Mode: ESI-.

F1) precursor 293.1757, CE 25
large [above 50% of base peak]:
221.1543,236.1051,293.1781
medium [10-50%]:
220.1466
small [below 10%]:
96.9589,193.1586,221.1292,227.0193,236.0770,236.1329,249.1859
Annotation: No confident match or formula. RT = 187 s

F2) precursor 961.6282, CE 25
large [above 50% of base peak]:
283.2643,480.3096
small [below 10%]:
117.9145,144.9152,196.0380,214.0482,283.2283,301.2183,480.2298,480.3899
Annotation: The ion is C46H95N2O14P2-. Class: Glycerophospholipids. Confidence 0.91. RT = 188 s

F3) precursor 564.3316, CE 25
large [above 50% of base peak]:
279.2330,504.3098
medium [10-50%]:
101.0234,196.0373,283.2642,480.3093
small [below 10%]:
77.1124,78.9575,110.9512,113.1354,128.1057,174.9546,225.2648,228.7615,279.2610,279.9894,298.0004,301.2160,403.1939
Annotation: lysophosphatidylcholine; LPC 18:2; C26H50NO7P; [M+HCOO]-. RT = 189 s

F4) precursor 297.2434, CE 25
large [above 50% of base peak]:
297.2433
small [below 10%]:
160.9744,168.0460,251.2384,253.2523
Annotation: The ion is C18H33O3-. Class: Fatty Acyls. Confidence 0.99. RT = 191 s

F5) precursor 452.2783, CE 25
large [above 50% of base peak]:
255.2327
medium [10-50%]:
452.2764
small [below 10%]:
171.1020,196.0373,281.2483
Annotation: [M-H]- of LPE 16:0, C21H44NO7P (rule-based lipid annotation). RT = 191 s

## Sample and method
Species: Mus musculus
MS platform: Thermo Q Exactive Plus Orbitrap
Genotype: wild type
Method: negative mode, reversed phase C18
Treatment: 24 h fasting then N-acetylcysteine
Material: liver
Time: 3 h NAC
Sample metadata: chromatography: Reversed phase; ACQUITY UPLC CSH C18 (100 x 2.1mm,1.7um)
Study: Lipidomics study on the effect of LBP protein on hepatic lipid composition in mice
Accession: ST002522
